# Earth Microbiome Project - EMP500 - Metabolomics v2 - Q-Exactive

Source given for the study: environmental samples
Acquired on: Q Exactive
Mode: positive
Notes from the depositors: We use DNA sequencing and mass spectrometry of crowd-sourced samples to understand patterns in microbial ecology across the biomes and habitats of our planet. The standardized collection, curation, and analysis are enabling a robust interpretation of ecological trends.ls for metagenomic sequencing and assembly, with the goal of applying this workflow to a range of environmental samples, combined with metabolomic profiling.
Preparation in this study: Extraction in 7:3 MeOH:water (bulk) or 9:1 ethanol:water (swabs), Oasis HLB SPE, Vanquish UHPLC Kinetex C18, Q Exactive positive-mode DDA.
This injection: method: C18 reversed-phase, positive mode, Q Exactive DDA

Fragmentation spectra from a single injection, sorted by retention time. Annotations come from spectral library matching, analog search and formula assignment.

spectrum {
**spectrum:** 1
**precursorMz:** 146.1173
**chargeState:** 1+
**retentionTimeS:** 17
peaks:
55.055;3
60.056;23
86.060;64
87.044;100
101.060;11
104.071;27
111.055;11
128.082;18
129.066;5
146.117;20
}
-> The ion is C7H16NO2+.
Annotated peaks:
  86.060: C4H8NO+ (C3H8O lost)
  87.044: C4H7O2+ (C3H9N lost)
  101.060: C5H9O2+ (C2H7N lost)
  104.071: C4H10NO2+ (C3H6 lost)
  146.117: precursor

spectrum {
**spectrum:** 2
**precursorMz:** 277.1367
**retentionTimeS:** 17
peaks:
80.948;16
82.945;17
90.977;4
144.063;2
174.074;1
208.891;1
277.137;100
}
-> No annotation.

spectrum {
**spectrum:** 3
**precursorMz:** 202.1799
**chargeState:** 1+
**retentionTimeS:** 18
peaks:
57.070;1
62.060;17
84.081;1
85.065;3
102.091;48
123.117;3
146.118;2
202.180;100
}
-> [M+H]+ of 4-Hydroxy-1-(2-hydroxyethyl)-2,2,6,6-tetramethylpiperidine (C11H23NO2); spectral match. CC1(C)CC(O)CC(C)(C)N1CCO.
Annotated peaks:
  62.060: C2H8NO+
  84.081: C5H10N+ tetrahydropyridinium (piperidine type)
  85.065: C5H9O+
  102.091: C5H12NO+
  146.118: C7H16NO2+ (C4H8 lost)
  202.180: precursor

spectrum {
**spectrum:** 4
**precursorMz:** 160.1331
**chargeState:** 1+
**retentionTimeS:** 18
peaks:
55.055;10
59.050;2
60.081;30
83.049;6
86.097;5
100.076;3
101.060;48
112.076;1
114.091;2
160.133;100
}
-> The ion is C8H18NO2+.
Annotated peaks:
  55.055: C4H7+
  59.050: C3H7O+
  60.081: C3H10N+
  83.049: C5H7O+ (C3H11NO lost)
  86.097: C5H12N+ (C3H6O2 lost)
  100.076: C5H10NO+ (C3H8O lost)
  101.060: C5H9O2+ (C3H9N lost)
  114.091: C6H12NO+ (C2H6O lost)
  160.133: precursor

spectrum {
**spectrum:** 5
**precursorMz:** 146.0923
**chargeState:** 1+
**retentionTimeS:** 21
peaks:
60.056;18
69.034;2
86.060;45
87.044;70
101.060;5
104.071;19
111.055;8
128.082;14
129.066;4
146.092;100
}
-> 4-guanidinobutanoic acid, C5H11N3O2, [M+H]+, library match (level 2). SMILES C(CN=C(N)N)CC(=O)O. (Organic acids and derivatives / Carboxylic acids and derivatives).
Annotated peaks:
  69.034: C4H5O+ (CH7N3O lost)
  86.060: C4H8NO+ (CH4N2O lost)
  87.044: C4H7O2+ (CH5N3 lost)
  104.071: C4H10NO2+ (CH2N2 lost)
  111.055: C5H7N2O+ (H2O + NH3 lost)
  128.082: C5H10N3O+ (H2O lost)
  129.066: C5H9N2O2+ (NH3 lost)
  146.092: precursor

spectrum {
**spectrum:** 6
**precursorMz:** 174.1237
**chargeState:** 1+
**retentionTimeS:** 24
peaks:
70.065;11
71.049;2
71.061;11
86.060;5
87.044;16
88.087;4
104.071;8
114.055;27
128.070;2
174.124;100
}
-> Ion C7H16N3O2+, likely [M+H]+ of C7H15N3O2; structure open.
Annotated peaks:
  70.065: C4H8N+
  71.049: C4H7O+
  71.061: C3H7N2+
  86.060: C4H8NO+ (C3H8N2O lost)
  87.044: C4H7O2+ (C3H9N3 lost)
  88.087: C3H10N3+ (C4H6O2 lost)
  104.071: C4H10NO2+ (C3H6N2 lost)
  114.055: C5H8NO2+ (C2H8N2 lost)
  128.070: C6H10NO2+ (CH6N2 lost)
  174.124: precursor

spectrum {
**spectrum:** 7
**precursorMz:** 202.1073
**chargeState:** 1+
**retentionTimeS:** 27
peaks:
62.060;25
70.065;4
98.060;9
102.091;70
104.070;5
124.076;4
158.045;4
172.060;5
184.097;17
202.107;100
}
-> The ion is C9H16NO4+.
Annotated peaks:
  62.060: C2H8NO+
  70.065: C4H8N+
  98.060: C5H8NO+
  102.091: C5H12NO+
  104.070: C4H10NO2+ (C5H6O2 lost)
  124.076: C7H10NO+ (C2H6O3 lost)
  158.045: C6H8NO4+ (C3H8 lost)
  172.060: C7H10NO4+ (C2H6 lost)
  184.097: C9H14NO3+ (H2O lost)
  202.107: precursor

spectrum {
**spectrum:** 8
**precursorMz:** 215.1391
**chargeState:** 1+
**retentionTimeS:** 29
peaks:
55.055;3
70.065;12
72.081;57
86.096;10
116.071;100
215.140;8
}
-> Level 2: Valylproline | C10H18N2O3 | [M+H]+ | CC(C)C(N)C(=O)N1CCCC1C(=O)O. Belongs to Carboxylic acids and derivatives.
Annotated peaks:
  55.055: C4H7+
  70.065: C4H8N+ pyrrolinium (proline/pyrrolidine immonium)
  72.081: C4H10N+ valine immonium
  86.096: C5H12N+
  116.071: C5H10NO2+ (C5H9NO lost)
  215.140: precursor

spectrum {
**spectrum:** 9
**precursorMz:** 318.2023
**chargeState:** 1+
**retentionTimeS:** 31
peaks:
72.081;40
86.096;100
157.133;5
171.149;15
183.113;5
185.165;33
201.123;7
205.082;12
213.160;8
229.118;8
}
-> Ion C14H28N3O5+, likely [M+H]+ of C14H27N3O5; structure open. Class: Polypeptides.
Ranked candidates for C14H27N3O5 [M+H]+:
  0.13 Val-Ile-Ser, CCC(C)C(NC(=O)C(N)C(C)C)C(=O)NC(CO)C(=O)O
  0.06 Val-Leu-Ser, CC(C)CC(NC(=O)C(N)C(C)C)C(=O)NC(CO)C(=O)O
  0.06 Ile-Val-Ser, CCC(C)C(N)C(=O)NC(C(=O)NC(CO)C(=O)O)C(C)C
  0.03 Leu-Val-Ser, CC(C)CC(N)C(=O)NC(C(=O)NC(CO)C(=O)O)C(C)C
  0.72 something else
Annotated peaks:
  72.081: C4H10N+
  86.096: C5H12N+
  157.133: C8H17N2O+
  171.149: C9H19N2O+
  183.113: C9H15N2O2+
  185.165: C10H21N2O+
  201.123: C9H17N2O3+
  205.082: C7H13N2O5+
  213.160: C11H21N2O2+
  229.118: C10H17N2O4+ (C4H11NO lost)

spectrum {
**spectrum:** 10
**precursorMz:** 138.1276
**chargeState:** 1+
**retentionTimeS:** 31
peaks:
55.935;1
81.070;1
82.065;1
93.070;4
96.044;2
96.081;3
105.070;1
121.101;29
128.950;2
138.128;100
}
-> The ion is C9H16N+.
Annotated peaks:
  82.065: C5H8N+ (C4H8 lost)
  93.070: C7H9+ (C2H7N lost)
  96.081: C6H10N+ (C3H6 lost)
  138.128: precursor

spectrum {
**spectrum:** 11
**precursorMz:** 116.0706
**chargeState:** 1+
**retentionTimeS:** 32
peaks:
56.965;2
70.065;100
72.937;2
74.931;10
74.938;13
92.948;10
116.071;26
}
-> The ion is C5H10NO2+. Class: Carboxylic acids and derivatives. Possibly formed in the source.
Annotated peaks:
  70.065: C4H8N+ (CH2O2 lost)
  116.071: precursor

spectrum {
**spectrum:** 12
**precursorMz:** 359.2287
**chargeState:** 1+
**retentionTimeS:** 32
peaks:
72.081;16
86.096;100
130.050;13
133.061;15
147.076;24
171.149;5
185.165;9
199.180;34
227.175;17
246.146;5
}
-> Ion C16H31N4O5+, likely [M+H]+ of C16H30N4O5; structure open. Class: Polypeptides.
Annotated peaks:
  72.081: C4H10N+
  86.096: C5H12N+
  130.050: C5H8NO3+
  133.061: C4H9N2O3+
  147.076: C5H11N2O3+
  171.149: C9H19N2O+
  185.165: C10H21N2O+
  199.180: C11H23N2O+
  227.175: C12H23N2O2+

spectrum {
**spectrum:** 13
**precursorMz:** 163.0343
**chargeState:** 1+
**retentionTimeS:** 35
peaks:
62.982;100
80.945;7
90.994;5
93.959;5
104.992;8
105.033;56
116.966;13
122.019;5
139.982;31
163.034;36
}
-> No confident match or formula.

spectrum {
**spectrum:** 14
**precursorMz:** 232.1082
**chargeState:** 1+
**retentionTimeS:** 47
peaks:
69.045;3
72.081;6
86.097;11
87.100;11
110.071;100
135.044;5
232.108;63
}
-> Ion C12H14N3O2+, likely [M+H]+ of C12H13N3O2; structure open. Class: Benzodioxoles.
Ranked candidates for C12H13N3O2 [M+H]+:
  0.21 Preclathridine A, Cn1cc(Cc2ccc3c(c2)OCO3)nc1N
  0.21 4-(1,3-benzodioxol-5-ylmethyl)-5-methyl-1H-imidazol-2-amine, Cc1[nH]c(N)nc1Cc1ccc2c(c1)OCO2
  0.58 something else
Annotated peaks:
  72.081: C4H10N+
  110.071: C5H8N3+
  135.044: C8H7O2+ (C4H7N3 lost)
  232.108: precursor

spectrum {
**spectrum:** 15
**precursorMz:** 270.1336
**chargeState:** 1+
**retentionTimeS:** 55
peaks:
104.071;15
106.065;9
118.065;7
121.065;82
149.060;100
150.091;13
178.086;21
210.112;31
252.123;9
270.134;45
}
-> Ion C13H20NO5+, likely [M+H]+ of C13H19NO5; structure open. Class: Carboxylic acids and derivatives.
Ranked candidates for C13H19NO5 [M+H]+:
  0.14 COC(=O)C(NCC(O)C(O)CO)c1ccccc1 (in silico)
  0.04 O=C(O)C(Cc1ccccc1)NCC(O)C(O)CO
  0.82 something else
Annotated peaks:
  104.071: C4H10NO2+
  106.065: C7H8N+
  118.065: C8H8N+
  121.065: C8H9O+
  149.060: C9H9O2+
  150.091: C9H12NO+
  178.086: C10H12NO2+ (C3H8O3 lost)
  210.112: C11H16NO3+ (C2H4O2 lost)
  252.123: C13H18NO4+ (H2O lost)
  270.134: precursor

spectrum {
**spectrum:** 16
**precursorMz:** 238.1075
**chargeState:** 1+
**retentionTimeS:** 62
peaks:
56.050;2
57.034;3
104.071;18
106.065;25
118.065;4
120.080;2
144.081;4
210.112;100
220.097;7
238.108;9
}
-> Ion C12H16NO4+, likely [M+H]+ of C12H15NO4; structure open.
Annotated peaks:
  104.071: C4H10NO2+
  106.065: C7H8N+
  210.112: C11H16NO3+ (CO lost)
  220.097: C12H14NO3+ (H2O lost)
  238.108: precursor

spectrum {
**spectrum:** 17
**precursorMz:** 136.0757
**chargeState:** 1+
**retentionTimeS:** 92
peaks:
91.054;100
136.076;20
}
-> The ion is C8H10NO+.
Annotated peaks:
  91.054: C7H7+ (CH3NO lost)
  136.076: precursor

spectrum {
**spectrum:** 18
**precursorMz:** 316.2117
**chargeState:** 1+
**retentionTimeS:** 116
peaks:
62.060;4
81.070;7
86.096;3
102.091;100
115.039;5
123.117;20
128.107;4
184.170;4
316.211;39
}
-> Ion C16H30NO5+, likely [M+H]+ of C16H29NO5; structure open. Class: Fatty Acyls.
Ranked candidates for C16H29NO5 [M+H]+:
  0.11 COC(=O)CCC(=O)OCCN1C(C)(C)CC(O)CC1(C)C
  0.03 CC1(C)CC(OC(=O)CCCC(=O)O)CC(C)(C)N1CCO (in silico)
  0.03 COC(=O)CCC(=O)OC1CC(C)(C)N(CCO)C(C)(C)C1 (in silico)
  0.83 something else
Annotated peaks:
  62.060: C2H8NO+
  81.070: C6H9+
  102.091: C5H12NO+
  115.039: C5H7O3+
  128.107: C7H14NO+
  316.211: precursor

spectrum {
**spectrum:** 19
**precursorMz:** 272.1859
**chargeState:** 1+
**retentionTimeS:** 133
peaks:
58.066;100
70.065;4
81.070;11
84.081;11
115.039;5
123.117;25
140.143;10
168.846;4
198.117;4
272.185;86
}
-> Ion C14H26NO4+, likely [M+H]+ of C14H25NO4; structure open. Class: Fatty Acyls.
Ranked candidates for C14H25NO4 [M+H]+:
  0.25 COC(=O)CCC(=O)OC1CC(C)(C)NC(C)(C)C1
  0.23 CC1(C)CC(OC(=O)CCCC(=O)O)CC(C)(C)N1
  0.04 CC(CC(=O)OC1CC(C)(C)NC(C)(C)C1)C(=O)O
  0.48 something else
Annotated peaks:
  58.066: C3H8N+
  70.065: C4H8N+
  81.070: C6H9+
  84.081: C5H10N+
  115.039: C5H7O3+
  140.143: C9H18N+
  272.185: precursor

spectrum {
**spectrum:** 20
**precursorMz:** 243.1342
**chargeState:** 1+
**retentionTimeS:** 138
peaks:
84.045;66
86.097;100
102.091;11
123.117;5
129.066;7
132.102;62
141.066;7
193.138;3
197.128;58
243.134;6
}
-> The ion is C11H19N2O4+. Class: Carboxylic acids and derivatives.
Ranked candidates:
  0.22 Pyroglutamylleucine, CC(C)CC(NC(=O)C1CCC(=O)N1)C(=O)O as [M+H]+
  0.11 CC(C)CC1NC(=O)C(CCC(=O)O)NC1=O as [M+H]+
  0.06 Glu-Leu, CC(C)CC(NC(=O)C(N)CCC(=O)O)C(=O)O as [M+H-H2O]+
  0.04 PyroglutamylIsoleucine, CCC(C)C(NC(=O)C1CCC(=O)N1)C(=O)O as [M+H]+
  0.57 something else
Annotated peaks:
  84.045: C4H6NO+
  86.097: C5H12N+
  102.091: C5H12NO+
  129.066: C5H9N2O2+
  132.102: C6H14NO2+
  141.066: C6H9N2O2+
  197.128: C10H17N2O2+ (CH2O2 lost)
  243.134: precursor
